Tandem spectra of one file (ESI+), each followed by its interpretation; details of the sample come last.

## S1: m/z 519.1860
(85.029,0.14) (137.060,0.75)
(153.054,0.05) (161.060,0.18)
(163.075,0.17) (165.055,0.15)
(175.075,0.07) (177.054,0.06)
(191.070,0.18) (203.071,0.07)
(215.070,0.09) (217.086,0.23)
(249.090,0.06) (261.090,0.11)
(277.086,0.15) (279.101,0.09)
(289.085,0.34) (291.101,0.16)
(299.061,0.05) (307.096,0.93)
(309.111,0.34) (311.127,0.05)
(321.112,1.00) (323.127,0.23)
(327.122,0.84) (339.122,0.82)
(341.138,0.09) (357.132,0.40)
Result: The ion is C26H31O11+. It comes off at 305 s.
Peak assignments: 85.029 = C4H5O2+; 137.060 = C8H9O2+; 153.054 = C8H9O3+; 161.060 = C10H9O2+; 163.075 = C10H11O2+; 165.055 = C9H9O3+; 175.075 = C11H11O2+; 177.054 = C10H9O3+; 191.070 = C11H11O3+; 203.071 = C12H11O3+; 215.070 = C13H11O3+; 217.086 = C13H13O3+; 249.090 = C17H13O2+; 261.090 = C18H13O2+; 277.086 = C18H13O3+; 279.101 = C18H15O3+; 291.101 = C19H15O3+; 299.061 = C9H15O11+; 307.096 = C19H15O4+; 309.111 = C19H17O4+; 311.127 = C19H19O4+; 321.112 = C20H17O4+ (loss of C6H14O7); 323.127 = C20H19O4+ (loss of C6H12O7); 327.122 = C19H19O5+ (loss of C7H12O6); 339.122 = C20H19O5+ (loss of C6H12O6); 341.138 = C20H21O5+ (loss of C6H10O6); 357.132 = C20H21O6+ (loss of C6H10O5)

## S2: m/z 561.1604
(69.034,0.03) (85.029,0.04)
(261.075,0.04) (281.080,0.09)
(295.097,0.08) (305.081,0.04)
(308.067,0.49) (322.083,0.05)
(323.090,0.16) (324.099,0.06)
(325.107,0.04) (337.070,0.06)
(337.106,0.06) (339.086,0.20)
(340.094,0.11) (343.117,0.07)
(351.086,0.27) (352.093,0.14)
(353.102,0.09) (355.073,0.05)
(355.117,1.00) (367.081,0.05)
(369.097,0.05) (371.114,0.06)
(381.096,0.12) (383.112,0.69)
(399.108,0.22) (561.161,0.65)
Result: Tentative composition C27H29O13+. It comes off at 324 s.
Peak assignments: 85.029 = C4H5O2+; 261.075 = C14H13O5+; 281.080 = C17H13O4+; 295.097 = C18H15O4+; 305.081 = C19H13O4+; 308.067 = C18H12O5+•; 323.090 = C19H15O5+; 337.070 = C19H13O6+; 337.106 = C20H17O5+; 339.086 = C19H15O6+; 340.094 = C19H16O6+•; 343.117 = C19H19O6+; 351.086 = C20H15O6+; 352.093 = C20H16O6+•; 353.102 = C20H17O6+; 355.117 = C20H19O6+; 367.081 = C20H15O7+ (loss of C7H14O6); 369.097 = C20H17O7+ (loss of C7H12O6); 371.114 = C20H19O7+ (loss of C7H10O6); 381.096 = C21H17O7+ (loss of C6H12O6); 383.112 = C21H19O7+ (loss of C6H10O6); 399.108 = C21H19O8+ (loss of C6H10O5); 561.161 = C27H29O13+ (precursor)

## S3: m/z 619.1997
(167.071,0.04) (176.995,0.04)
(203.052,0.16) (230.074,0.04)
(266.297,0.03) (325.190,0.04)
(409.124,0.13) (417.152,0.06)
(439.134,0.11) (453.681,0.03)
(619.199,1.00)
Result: Ion C28H36NaO14+, likely [M+Na]+ of C28H36O14; structure open. Class: Lignan glycosides. It comes off at 276 s.
Peak assignments: 167.071 = C9H11O3+; 203.052 = C6H12NaO6+; 230.074 = C17H10O+•; 409.124 = C21H22NaO7+; 417.152 = C20H26NaO8+; 619.199 = C28H36NaO14+ (precursor)
Ranked candidates for C28H36O14 [M+Na]+: COc1cc(C2OC(OC3OC(CO)C(O)C(O)C3O)C3C(c4cc(OC)c(O)c(OC)c4)OCC23)cc(OC)c1O (in silico): 0.13; COc1cc(C(=O)C2COC(c3cc(OC)c(O)c(OC)c3)C2COC2OC(CO)C(O)C(O)C2O)cc(OC)c1O: 0.09; COc1cc(CC2C(=O)OCC2C(OC2OC(CO)C(O)C(O)C2O)c2cc(OC)c(O)c(OC)c2)cc(OC)c1O (in silico): 0.03; none of these: 0.75

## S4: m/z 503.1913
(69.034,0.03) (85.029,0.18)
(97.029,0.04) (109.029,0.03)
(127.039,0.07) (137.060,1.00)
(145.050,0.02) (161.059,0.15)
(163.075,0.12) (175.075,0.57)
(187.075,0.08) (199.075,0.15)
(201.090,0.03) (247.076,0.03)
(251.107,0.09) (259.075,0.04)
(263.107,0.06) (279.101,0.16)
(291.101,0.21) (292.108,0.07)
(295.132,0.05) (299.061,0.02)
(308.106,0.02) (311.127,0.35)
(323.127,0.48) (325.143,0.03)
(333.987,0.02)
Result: The ion is C26H31O10+. It comes off at 284 s.
Peak assignments: 85.029 = C4H5O2+; 97.029 = C5H5O2+; 127.039 = C6H7O3+; 137.060 = C8H9O2+; 161.059 = C10H9O2+; 163.075 = C10H11O2+; 175.075 = C11H11O2+; 187.075 = C12H11O2+; 199.075 = C13H11O2+; 251.107 = C17H15O2+; 263.107 = C18H15O2+; 279.101 = C18H15O3+; 291.101 = C19H15O3+; 295.132 = C19H19O3+; 311.127 = C19H19O4+ (loss of C7H12O6); 323.127 = C20H19O4+ (loss of C6H12O6)

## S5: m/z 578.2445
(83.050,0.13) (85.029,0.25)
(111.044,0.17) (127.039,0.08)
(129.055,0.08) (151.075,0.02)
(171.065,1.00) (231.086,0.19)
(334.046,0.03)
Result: Ion C25H40NO14+, likely [M+NH4]+ of C25H36O14; structure open. Class: Organooxygen compounds. It comes off at 294 s.
Peak assignments: 83.050 = C5H7O+; 85.029 = C4H5O2+; 111.044 = C6H7O2+; 127.039 = C6H7O3+; 129.055 = C6H9O3+; 171.065 = C8H11O4+; 231.086 = C10H15O6+

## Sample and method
Organism or sample type: Verbascum thapsus
Acquired on: Orbitrap Fusion
Setting: botanical garden, adult live plants
Material: stem
Project: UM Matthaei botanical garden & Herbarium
Keywords: Plant peptides
